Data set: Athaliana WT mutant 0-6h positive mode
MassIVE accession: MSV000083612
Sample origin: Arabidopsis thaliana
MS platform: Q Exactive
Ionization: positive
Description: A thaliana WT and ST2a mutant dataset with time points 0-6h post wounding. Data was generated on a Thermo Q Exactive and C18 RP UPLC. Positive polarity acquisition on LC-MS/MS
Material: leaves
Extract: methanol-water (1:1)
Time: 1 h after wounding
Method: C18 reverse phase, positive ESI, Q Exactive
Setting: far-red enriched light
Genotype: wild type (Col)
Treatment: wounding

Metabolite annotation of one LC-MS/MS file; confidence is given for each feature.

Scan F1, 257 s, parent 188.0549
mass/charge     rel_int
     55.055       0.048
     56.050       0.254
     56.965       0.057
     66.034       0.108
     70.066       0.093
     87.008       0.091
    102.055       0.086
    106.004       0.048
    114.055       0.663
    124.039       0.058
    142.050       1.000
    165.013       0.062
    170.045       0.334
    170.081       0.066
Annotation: The ion is C7H10NO5+. Likely class: Carboxylic acids and derivatives. (p = 1.00).
Fragment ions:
  55.055 C4H7+
  56.050 C3H6N+
  66.034 C4H4N+
  70.066 C4H8N+
  87.008 C3H3O3+
  102.055 C4H8NO2+ (C3H2O3 lost)
  114.055 C5H8NO2+ (C2H2O3 lost)
  124.039 C6H6NO2+ (CH2O2 + H2O lost)
  142.050 C6H8NO3+ (CH2O2 lost)
  170.045 C7H8NO4+ (H2O lost)

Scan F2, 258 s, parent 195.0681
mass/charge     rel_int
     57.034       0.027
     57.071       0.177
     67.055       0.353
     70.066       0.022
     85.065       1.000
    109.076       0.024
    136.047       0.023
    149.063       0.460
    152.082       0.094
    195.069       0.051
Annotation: Likely formula C7H14O4S ([M+H]+, ion C7H15O4S+). Likely class: Hydroxy acids and derivatives. (p = 0.92).
Ranked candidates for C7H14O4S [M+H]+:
  CS(=O)CCCCC(O)C(=O)O (in silico) (0.17)
  other (0.83)
Fragment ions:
  57.071 C4H9+
  67.055 C5H7+
  85.065 C5H9O+
  149.063 C6H13O2S+ (CH2O2 lost)
  195.069 C7H15O4S+ precursor

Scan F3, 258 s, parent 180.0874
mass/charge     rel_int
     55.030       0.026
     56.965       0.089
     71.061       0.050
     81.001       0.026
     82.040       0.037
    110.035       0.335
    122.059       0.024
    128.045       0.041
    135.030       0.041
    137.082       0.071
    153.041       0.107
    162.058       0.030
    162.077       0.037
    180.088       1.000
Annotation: Likely formula C7H9N5O ([M+H]+, ion C7H10N5O+). Likely class: Imidazopyrimidines. (p = 0.99).
Ranked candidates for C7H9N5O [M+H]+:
  CN(C)c1nc2nc[nH]c2c(=O)[nH]1 (0.51)
  other (0.49)
Fragment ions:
  55.030 C2H3N2+
  71.061 C3H7N2+
  82.040 C3H4N3+ (C4H6N2O lost)
  110.035 C4H4N3O+ (C3H6N2 lost)
  135.030 C5H3N4O+ (C2H7N lost)
  137.082 C6H9N4+ (HNCO lost)
  162.077 C7H8N5+ (H2O lost)
  180.088 C7H10N5O+ precursor

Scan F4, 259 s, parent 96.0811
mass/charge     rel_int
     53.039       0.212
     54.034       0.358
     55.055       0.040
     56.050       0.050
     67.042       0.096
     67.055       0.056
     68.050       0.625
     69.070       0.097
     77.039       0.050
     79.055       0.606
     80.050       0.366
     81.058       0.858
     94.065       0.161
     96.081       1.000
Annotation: The ion is C6H10N+. (p = 0.91).
Fragment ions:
  53.039 C4H5+ (C2H5N lost)
  54.034 C3H4N+ (C3H6 lost)
  55.055 C4H7+ (C2H3N lost)
  56.050 C3H6N+ (C3H4 lost)
  67.055 C5H7+ (CH3N lost)
  68.050 C4H6N+ (C2H4 lost)
  69.070 C5H9+ (HCN lost)
  79.055 C6H7+ (NH3 lost)
  80.050 C5H6N+ (CH4 lost)
  96.081 C6H10N+ precursor

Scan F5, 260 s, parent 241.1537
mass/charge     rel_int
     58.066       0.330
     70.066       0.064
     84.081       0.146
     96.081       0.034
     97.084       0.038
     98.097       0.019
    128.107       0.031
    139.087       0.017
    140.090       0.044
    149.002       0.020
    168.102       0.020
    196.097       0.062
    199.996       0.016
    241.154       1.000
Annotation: The ion is C12H21N2O3+. Likely class: Carboxylic acids and derivatives. (p = 1.00).
Ranked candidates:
  N,N-dimethyl-prolyl-proline, C[N+]1(C)CCCC1C(=O)N1CCCC1C(=O)O as [M]+ (0.30)
  CN(C)CCC=CC(=O)N1CCCC1C(=O)O as [M+H]+ (in silico) (0.03)
  other (0.67)
Fragment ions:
  58.066 C3H8N+
  70.066 C4H8N+
  84.081 C5H10N+
  96.081 C6H10N+
  98.097 C6H12N+
  128.107 C7H14NO+
  139.087 C7H11N2O+
  168.102 C9H14NO2+ (C3H7NO lost)
  196.097 C10H14NO3+ (C2H7N lost)
  241.154 C12H21N2O3+ precursor

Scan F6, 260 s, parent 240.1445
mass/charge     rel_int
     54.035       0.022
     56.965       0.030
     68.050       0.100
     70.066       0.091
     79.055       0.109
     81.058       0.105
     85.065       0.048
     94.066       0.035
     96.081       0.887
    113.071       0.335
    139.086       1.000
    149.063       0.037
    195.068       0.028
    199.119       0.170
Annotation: The ion is C10H18N5O2+. This ion alone may not settle the call. (p = 0.97).
Fragment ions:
  68.050 C4H6N+
  70.066 C4H8N+
  79.055 C6H7+
  85.065 C5H9O+
  96.081 C6H10N+
  113.071 C5H9N2O+
  139.086 C7H11N2O+
  199.119 C8H15N4O2+ (C2H3N lost)

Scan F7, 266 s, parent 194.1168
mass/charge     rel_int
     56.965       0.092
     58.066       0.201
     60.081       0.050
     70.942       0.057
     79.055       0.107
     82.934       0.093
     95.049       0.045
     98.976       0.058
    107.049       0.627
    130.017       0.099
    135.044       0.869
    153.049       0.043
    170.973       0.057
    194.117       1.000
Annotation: The ion is C11H16NO2+. (p = 1.00).
Ranked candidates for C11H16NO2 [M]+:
  (4-carboxyphenyl)methyl-trimethylazanium, C[N+](C)(C)Cc1ccc(C(=O)O)cc1 (0.19)
  C[N+](C)(C)CC(=O)c1ccc(O)cc1 (in silico) (0.05)
  other (0.76)
Fragment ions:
  58.066 C3H8N+
  60.081 C3H10N+
  79.055 C6H7+
  95.049 C6H7O+ (C5H9NO lost)
  107.049 C7H7O+ (C4H9NO lost)
  135.044 C8H7O2+ (C3H9N lost)
  194.117 C11H16NO2+ precursor

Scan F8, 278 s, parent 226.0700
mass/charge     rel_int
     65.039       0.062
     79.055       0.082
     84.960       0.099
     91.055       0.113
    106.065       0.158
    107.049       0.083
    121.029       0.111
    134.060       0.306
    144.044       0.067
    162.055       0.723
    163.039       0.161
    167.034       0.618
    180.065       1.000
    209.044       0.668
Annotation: Likely formula C10H11NO5 ([M+H]+, ion C10H12NO5+). (p = 1.00).
Ranked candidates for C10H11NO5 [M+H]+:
  3-carboxytyrosine, NC(Cc1ccc(O)c(C(=O)O)c1)C(=O)O (0.50)
  other (0.50)
Fragment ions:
  65.039 C5H5+
  79.055 C6H7+
  91.055 C7H7+
  106.065 C7H8N+
  107.049 C7H7O+
  121.029 C7H5O2+
  134.060 C8H8NO+ (C2H4O4 lost)
  144.044 C9H6NO+ (CH6O4 lost)
  162.055 C9H8NO2+ (CH2O2 + H2O lost)
  163.039 C9H7O3+ (CH5NO2 lost)
  167.034 C8H7O4+ (C2H5NO lost)
  180.065 C9H10NO3+ (CH2O2 lost)
  209.044 C10H9O5+ (NH3 lost)

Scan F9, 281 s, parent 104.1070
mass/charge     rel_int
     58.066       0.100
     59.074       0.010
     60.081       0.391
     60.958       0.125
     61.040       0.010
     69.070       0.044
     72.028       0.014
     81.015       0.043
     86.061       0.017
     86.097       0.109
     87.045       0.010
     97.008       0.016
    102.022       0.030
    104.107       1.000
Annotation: The ion is C5H14NO+. Likely class: Organonitrogen compounds. (p = 0.98).
Fragment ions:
  58.066 C3H8N+ (C2H6O lost)
  60.081 C3H10N+ (C2H4O lost)
  69.070 C5H9+ (H2O + NH3 lost)
  86.097 C5H12N+ (H2O lost)
  104.107 C5H14NO+ precursor

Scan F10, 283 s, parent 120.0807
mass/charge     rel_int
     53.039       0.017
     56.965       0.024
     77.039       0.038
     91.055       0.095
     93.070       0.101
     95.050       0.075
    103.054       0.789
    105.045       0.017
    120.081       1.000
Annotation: The ion is C8H10N+. (p = 1.00).
Fragment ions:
  77.039 C6H5+ (C2H5N lost)
  91.055 C7H7+ (CH3N lost)
  93.070 C7H9+ (HCN lost)
  103.054 C8H7+ (NH3 lost)
  120.081 C8H10N+ precursor

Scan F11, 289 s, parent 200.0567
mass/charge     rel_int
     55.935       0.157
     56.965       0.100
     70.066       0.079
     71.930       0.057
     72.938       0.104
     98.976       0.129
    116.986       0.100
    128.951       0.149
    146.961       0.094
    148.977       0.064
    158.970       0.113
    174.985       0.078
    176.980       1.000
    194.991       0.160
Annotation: No annotation.

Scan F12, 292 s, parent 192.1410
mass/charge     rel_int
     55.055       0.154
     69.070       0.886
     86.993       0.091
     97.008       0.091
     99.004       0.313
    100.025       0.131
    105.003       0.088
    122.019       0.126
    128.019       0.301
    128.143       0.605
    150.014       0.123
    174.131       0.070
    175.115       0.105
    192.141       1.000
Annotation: Likely formula C9H21NOS ([M+H]+, ion C9H22NOS+). (p = 0.92).
Ranked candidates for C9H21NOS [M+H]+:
  8-aminooctyl-methyl-oxidosulfanium, C[S+]([O-])CCCCCCCCN (0.56)
  other (0.44)
Fragment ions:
  55.055 C4H7+
  69.070 C5H9+
  128.143 C8H18N+ (CH4OS lost)
  174.131 C9H20NS+ (H2O lost)
  175.115 C9H19OS+ (NH3 lost)
  192.141 C9H22NOS+ precursor

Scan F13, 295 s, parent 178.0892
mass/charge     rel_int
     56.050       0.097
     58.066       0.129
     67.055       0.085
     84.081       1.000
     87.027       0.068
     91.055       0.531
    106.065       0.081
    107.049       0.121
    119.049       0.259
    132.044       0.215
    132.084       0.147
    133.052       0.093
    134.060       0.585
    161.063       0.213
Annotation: Likely formula C7H15NO2S ([M+H]+, ion C7H16NO2S+). Likely class: Carboxylic acids and derivatives. (p = 0.99).
Ranked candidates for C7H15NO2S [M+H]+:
  Dihomomethionine, CSCCCCC(N)C(=O)O (0.20)
  other (0.80)
Fragment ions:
  56.050 C3H6N+
  58.066 C3H8N+
  67.055 C5H7+
  84.081 C5H10N+ (C2H6O2S lost)
  87.027 C4H7S+ (C3H9NO2 lost)
  91.055 C7H7+ (H9NO2S lost)
  106.065 C7H8N+ (H8O2S lost)
  132.084 C6H14NS+ (CH2O2 lost)
  161.063 C7H13O2S+ (NH3 lost)

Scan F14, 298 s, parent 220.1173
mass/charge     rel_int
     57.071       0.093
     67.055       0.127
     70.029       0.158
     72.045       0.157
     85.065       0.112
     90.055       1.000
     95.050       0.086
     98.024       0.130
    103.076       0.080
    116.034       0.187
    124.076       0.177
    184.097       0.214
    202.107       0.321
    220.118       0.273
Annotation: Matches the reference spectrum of pantothenic acid. Formula C9H17NO5, ion [M+H]+, structure CC(C)(CO)C(O)C(=O)NCCC(=O)O. A positional isomer or stereoisomer could give the same spectrum. (Organic oxygen compounds > Organooxygen compounds).
Fragment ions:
  57.071 C4H9+
  67.055 C5H7+
  70.029 C3H4NO+
  72.045 C3H6NO+
  85.065 C5H9O+
  90.055 C3H8NO2+
  95.050 C6H7O+
  98.024 C4H4NO2+
  103.076 C5H11O2+ (piece *C(O)C(C)(C)CO)
  116.034 C4H6NO3+ (piece *C(=O)NCCC(=O)O)
  124.076 C7H10NO+ (C2H8O4 lost)
  184.097 C9H14NO3+ (2 H2O lost)
  202.107 C9H16NO4+ (H2O lost)
  220.118 C9H18NO5+ precursor

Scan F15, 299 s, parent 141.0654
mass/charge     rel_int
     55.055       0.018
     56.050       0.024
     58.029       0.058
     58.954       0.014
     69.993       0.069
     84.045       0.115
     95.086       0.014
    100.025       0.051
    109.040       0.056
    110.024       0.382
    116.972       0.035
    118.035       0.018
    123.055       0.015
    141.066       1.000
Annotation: Likely formula C6H8N2O2 ([M+H]+, ion C6H9N2O2+). Likely class: Diazines. (p = 0.99).
Fragment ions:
  55.055 C4H7+ (C2H2N2O2 lost)
  56.050 C3H6N+ (C3H3NO2 lost)
  58.029 C2H4NO+ (C4H5NO lost)
  69.993 C2NO2+ (C4H9N lost)
  84.045 C4H6NO+ (C2H3NO lost)
  109.040 C5H5N2O+ (CH4O lost)
  110.024 C5H4NO2+ (CH5N lost)
  141.066 C6H9N2O2+ precursor

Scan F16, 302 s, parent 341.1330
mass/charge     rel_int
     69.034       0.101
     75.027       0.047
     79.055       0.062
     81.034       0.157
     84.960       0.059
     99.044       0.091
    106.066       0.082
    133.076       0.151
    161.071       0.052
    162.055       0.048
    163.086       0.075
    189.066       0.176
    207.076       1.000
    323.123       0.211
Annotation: Likely formula C15H20N2O7 ([M+H]+, ion C15H21N2O7+). (p = 0.94).
Fragment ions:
  69.034 C4H5O+
  79.055 C6H7+
  81.034 C5H5O+
  99.044 C5H7O2+
  106.066 C7H8N+
  133.076 C8H9N2+
  161.071 C9H9N2O+
  162.055 C9H8NO2+
  163.086 C9H11N2O+
  189.066 C10H9N2O2+
  207.076 C10H11N2O3+
  323.123 C15H19N2O6+ (H2O lost)

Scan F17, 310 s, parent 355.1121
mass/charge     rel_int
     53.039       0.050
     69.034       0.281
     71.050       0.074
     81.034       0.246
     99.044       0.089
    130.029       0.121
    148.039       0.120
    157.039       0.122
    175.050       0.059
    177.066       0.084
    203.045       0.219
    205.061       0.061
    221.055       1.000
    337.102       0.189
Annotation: Likely formula C15H18N2O8 ([M+H]+, ion C15H19N2O8+). (p = 0.92).
Fragment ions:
  53.039 C4H5+
  69.034 C4H5O+
  71.050 C4H7O+
  81.034 C5H5O+
  99.044 C5H7O2+
  148.039 C8H6NO2+
  157.039 C9H5N2O+
  175.050 C9H7N2O2+
  177.066 C9H9N2O2+
  203.045 C10H7N2O3+
  205.061 C10H9N2O3+
  221.055 C10H9N2O4+

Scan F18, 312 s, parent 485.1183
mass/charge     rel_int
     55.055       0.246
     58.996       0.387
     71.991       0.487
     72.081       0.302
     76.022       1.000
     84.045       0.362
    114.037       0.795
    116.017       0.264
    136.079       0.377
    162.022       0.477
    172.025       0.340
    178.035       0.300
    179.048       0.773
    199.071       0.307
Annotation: Likely formula C16H28N4O7S3 ([M+H]+, ion C16H29N4O7S3+). Likely class: Carboxylic acids and derivatives. (p = 0.96).
Ranked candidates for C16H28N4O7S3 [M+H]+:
  Sulforaphane-glutathione, C[S+]([O-])CCCCN=C(S)SCC(NC(=O)CCC(N)C(=O)O)C(=O)NCC(=O)O (0.59)
  other (0.41)
Fragment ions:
  55.055 C4H7+
  58.996 C2H3S+
  71.991 C2H2NS+
  72.081 C4H10N+
  76.022 C2H6NS+
  84.045 C4H6NO+
  114.037 C5H8NS+
  116.017 C4H6NOS+
  136.079 C5H14NOS+
  162.022 C5H8NO3S+
  199.071 C8H11N2O4+

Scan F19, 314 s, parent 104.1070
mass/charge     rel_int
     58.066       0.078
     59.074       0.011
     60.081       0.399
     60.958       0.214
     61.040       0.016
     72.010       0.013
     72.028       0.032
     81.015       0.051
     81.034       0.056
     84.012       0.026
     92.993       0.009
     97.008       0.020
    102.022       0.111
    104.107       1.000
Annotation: The ion is C5H14NO+. Likely class: Organonitrogen compounds. (p = 0.98).
Fragment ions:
  58.066 C3H8N+ (C2H6O lost)
  60.081 C3H10N+ (C2H4O lost)
  104.107 C5H14NO+ precursor

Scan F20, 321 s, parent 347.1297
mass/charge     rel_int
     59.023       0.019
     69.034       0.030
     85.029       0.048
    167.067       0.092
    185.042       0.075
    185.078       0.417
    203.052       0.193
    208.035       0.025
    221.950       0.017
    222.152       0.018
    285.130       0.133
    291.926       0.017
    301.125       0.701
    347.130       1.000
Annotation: Likely formula C13H24O9 ([M+Na]+, ion C13H24NaO9+). (p = 0.97).
Ranked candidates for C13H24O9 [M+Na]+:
  O=C(O)C(O)CCCCCOC1OC(CO)C(O)C(O)C1O (in silico) (0.11)
  other (0.89)
Fragment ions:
  69.034 C4H5O+
  85.029 C4H5O2+
  167.067 C7H12NaO3+
  185.042 C6H10NaO5+
  185.078 C7H14NaO4+
  203.052 C6H12NaO6+
  301.125 C12H22NaO7+ (CH2O2 lost)
  347.130 C13H24NaO9+ precursor

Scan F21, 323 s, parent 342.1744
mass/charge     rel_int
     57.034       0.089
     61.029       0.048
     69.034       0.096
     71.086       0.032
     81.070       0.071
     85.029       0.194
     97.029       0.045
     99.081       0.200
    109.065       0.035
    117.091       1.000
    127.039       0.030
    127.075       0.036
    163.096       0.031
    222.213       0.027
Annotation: Likely formula C13H24O9 ([M+NH4]+, ion C13H28NO9+). Likely class: Fatty Acyls. (p = 0.98).
Fragment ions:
  57.034 C3H5O+
  61.029 C2H5O2+
  69.034 C4H5O+
  81.070 C6H9+
  85.029 C4H5O2+
  97.029 C5H5O2+
  99.081 C6H11O+
  117.091 C6H13O2+

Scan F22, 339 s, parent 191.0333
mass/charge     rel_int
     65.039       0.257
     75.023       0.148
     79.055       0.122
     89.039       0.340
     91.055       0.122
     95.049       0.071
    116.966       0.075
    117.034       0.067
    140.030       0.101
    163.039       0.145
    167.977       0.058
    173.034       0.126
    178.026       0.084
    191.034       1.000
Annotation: Likely formula C10H6O4 ([M+H]+, ion C10H7O4+). (p = 0.97).
Fragment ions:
  89.039 C7H5+
  91.055 C7H7+ (C3O4 lost)
  117.034 C8H5O+ (C2H2O3 lost)
  163.039 C9H7O3+ (CO lost)
  178.026 C9H6O4+•
  191.034 C10H7O4+ precursor

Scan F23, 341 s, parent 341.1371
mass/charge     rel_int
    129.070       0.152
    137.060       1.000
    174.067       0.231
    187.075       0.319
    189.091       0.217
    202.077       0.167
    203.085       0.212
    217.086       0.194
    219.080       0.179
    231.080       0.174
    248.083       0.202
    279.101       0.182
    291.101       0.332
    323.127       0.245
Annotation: The ion is C20H21O5+. (p = 1.00).
Fragment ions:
  129.070 C10H9+
  137.060 C8H9O2+
  174.067 C11H10O2+•
  187.075 C12H11O2+
  189.091 C12H13O2+
  202.077 C16H10+•
  203.085 C16H11+
  217.086 C13H13O3+
  219.080 C16H11O+
  231.080 C17H11O+
  248.083 C17H12O2+•
  279.101 C18H15O3+ (C2H6O2 lost)
  291.101 C19H15O3+ (CH6O2 lost)
  323.127 C20H19O4+ (H2O lost)

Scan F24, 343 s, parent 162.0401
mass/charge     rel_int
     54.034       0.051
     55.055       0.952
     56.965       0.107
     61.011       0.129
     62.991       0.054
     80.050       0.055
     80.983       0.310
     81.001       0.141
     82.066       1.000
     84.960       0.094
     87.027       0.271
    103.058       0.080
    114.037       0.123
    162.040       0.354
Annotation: Likely formula C6H11NS2 ([M+H]+, ion C6H12NS2+). (p = 0.96).
Ranked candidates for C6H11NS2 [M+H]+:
  5-(methyldisulfanyl)pentanenitrile, CSSCCCCC#N (0.22)
  4-(Methylthio)butyl thiocyanate, CSCCCCSC#N (0.03)
  other (0.75)
Fragment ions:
  54.034 C3H4N+
  55.055 C4H7+
  61.011 C2H5S+
  80.050 C5H6N+ (CH6S2 lost)
  80.983 CH5S2+ (C5H7N lost)
  82.066 C5H8N+ (CH4S2 lost)
  87.027 C4H7S+ (C2H5NS lost)
  103.058 C5H11S+ (CHNS lost)
  114.037 C5H8NS+ (CH4S lost)
  162.040 C6H12NS2+ precursor

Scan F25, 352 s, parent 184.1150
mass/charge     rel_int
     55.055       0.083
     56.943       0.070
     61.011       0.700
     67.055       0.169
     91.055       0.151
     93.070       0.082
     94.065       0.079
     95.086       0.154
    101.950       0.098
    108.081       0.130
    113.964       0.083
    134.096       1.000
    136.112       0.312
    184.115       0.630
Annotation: The ion is C10H18NS+. (p = 0.94).
Fragment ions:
  55.055 C4H7+
  61.011 C2H5S+
  67.055 C5H7+
  91.055 C7H7+ (C3H11NS lost)
  93.070 C7H9+ (C3H9NS lost)
  94.065 C6H8N+ (C4H10S lost)
  95.086 C7H11+ (C3H7NS lost)
  108.081 C7H10N+ (C3H8S lost)
  134.096 C9H12N+ (CH6S lost)
  136.112 C9H14N+ (CH4S lost)
  184.115 C10H18NS+ precursor

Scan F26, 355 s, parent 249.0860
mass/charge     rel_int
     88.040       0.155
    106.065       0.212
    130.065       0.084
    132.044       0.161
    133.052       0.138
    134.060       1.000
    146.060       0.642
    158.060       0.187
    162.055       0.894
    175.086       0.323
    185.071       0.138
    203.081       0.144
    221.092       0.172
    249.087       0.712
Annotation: Likely formula C12H12N2O4 ([M+H]+, ion C12H13N2O4+). (p = 0.83).
Fragment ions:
  88.040 C3H6NO2+
  106.065 C7H8N+
  130.065 C9H8N+
  132.044 C8H6NO+
  133.052 C8H7NO+•
  134.060 C8H8NO+
  146.060 C9H8NO+
  158.060 C10H8NO+ (C2H5NO3 lost)
  162.055 C9H8NO2+ (C3H5NO2 lost)
  175.086 C10H11N2O+ (C2H2O3 lost)
  185.071 C11H9N2O+ (CH2O2 + H2O lost)
  203.081 C11H11N2O2+ (CH2O2 lost)
  221.092 C11H13N2O3+ (CO lost)
  249.087 C12H13N2O4+ precursor

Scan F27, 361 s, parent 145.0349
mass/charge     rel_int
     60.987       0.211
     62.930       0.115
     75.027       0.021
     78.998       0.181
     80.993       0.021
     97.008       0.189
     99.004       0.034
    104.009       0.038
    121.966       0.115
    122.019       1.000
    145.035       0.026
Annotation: No confident match or formula.

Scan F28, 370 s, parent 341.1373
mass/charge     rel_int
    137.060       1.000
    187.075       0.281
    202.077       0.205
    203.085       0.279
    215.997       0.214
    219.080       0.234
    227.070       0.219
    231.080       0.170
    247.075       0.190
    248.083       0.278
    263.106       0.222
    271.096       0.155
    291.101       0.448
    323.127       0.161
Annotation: The ion is C20H21O5+. (p = 1.00).
Fragment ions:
  137.060 C8H9O2+
  187.075 C12H11O2+
  202.077 C16H10+•
  203.085 C16H11+
  219.080 C16H11O+
  227.070 C14H11O3+
  231.080 C17H11O+
  247.075 C17H11O2+ (C3H10O3 lost)
  248.083 C17H12O2+•
  263.106 C18H15O2+ (C2H6O3 lost)
  291.101 C19H15O3+ (CH6O2 lost)
  323.127 C20H19O4+ (H2O lost)

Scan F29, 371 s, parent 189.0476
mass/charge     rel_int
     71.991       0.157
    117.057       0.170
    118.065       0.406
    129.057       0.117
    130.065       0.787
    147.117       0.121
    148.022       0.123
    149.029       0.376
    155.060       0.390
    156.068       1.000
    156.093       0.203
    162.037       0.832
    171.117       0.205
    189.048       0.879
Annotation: Likely formula C10H8N2S ([M+H]+, ion C10H9N2S+). (p = 0.91).
Fragment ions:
  71.991 C2H2NS+
  117.057 C8H7N+•
  118.065 C8H8N+ (C2HNS lost)
  129.057 C9H7N+•
  130.065 C9H8N+ (CHNS lost)
  148.022 C8H6NS+ (C2H3N lost)
  149.029 C8H7NS+•
  155.060 C10H7N2+ (H2S lost)
  156.068 C10H8N2+•
  162.037 C9H8NS+ (HCN lost)
  189.048 C10H9N2S+ precursor

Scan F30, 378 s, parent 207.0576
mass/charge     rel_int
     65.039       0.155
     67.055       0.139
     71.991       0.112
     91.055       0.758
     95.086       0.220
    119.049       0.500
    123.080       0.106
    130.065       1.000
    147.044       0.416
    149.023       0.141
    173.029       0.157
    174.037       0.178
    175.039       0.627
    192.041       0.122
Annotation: Likely formula C10H10N2OS ([M+H]+, ion C10H11N2OS+). (p = 0.94).
Ranked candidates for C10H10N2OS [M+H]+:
  N-hydroxy-2-(1H-indol-3-yl)ethanethioamide, ON=C(S)Cc1c[nH]c2ccccc12 (0.34)
  other (0.66)
Fragment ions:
  65.039 C5H5+
  67.055 C5H7+
  71.991 C2H2NS+
  91.055 C7H7+
  119.049 C8H7O+ (C2H4N2S lost)
  130.065 C9H8N+ (CH3NOS lost)
  173.029 C10H7NS+•

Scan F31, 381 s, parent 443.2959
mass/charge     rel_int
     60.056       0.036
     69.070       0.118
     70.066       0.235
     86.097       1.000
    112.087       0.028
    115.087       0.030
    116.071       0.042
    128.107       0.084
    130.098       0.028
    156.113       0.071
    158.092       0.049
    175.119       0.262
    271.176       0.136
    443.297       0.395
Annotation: Likely formula C20H38N6O5 ([M+H]+, ion C20H39N6O5+). (p = 0.99).
Ranked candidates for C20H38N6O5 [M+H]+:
  Leupeptin acid, CC(=O)NC(CC(C)C)C(=O)NC(CC(C)C)C(=O)NC(CCCN=C(N)N)C(=O)O (0.30)
  other (0.70)
Fragment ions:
  69.070 C5H9+
  70.066 C4H8N+
  86.097 C5H12N+
  116.071 C5H10NO2+
  128.107 C7H14NO+
  156.113 C7H14N3O+
  158.092 C6H12N3O2+
  175.119 C6H15N4O2+
  271.176 C12H23N4O3+
  443.297 C20H39N6O5+ precursor

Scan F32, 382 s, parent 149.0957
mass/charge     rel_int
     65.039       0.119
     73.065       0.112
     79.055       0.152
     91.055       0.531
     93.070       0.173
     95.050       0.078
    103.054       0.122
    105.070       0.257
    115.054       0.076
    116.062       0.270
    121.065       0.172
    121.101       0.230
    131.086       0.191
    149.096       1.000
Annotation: The ion is C10H13O+. (p = 1.00).
Fragment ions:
  65.039 C5H5+ (C5H8O lost)
  73.065 C4H9O+ (C6H4 lost)
  79.055 C6H7+ (C4H6O lost)
  91.055 C7H7+ (C3H6O lost)
  93.070 C7H9+ (C3H4O lost)
  95.050 C6H7O+ (C4H6 lost)
  103.054 C8H7+ (C2H6O lost)
  105.070 C8H9+ (C2H4O lost)
  115.054 C9H7+ (CH6O lost)
  116.062 C9H8+•
  121.065 C8H9O+ (C2H4 lost)
  121.101 C9H13+ (CO lost)
  131.086 C10H11+ (H2O lost)
  149.096 C10H13O+ precursor

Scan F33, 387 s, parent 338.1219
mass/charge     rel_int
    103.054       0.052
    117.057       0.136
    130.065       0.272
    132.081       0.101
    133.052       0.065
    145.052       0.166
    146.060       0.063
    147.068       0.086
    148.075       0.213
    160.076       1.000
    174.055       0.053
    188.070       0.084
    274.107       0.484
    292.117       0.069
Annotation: Likely formula C16H19NO7 ([M+H]+, ion C16H20NO7+). (p = 0.96).
Ranked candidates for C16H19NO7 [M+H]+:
  COc1cccc2[nH]cc(CC3(O)C(=O)OC(C(O)CO)C3O)c12 (0.39)
  COc1cccc2c1c(CC(=O)O)cn2C1OC(CO)C(O)C1O (in silico) (0.03)
  other (0.58)
Fragment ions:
  103.054 C8H7+
  117.057 C8H7N+•
  130.065 C9H8N+
  132.081 C9H10N+
  145.052 C9H7NO+•
  146.060 C9H8NO+
  148.075 C9H10NO+
  160.076 C10H10NO+
  174.055 C10H8NO2+
  188.070 C11H10NO2+
  274.107 C15H16NO4+ (CH2O2 + H2O lost)
  292.117 C15H18NO5+ (CH2O2 lost)
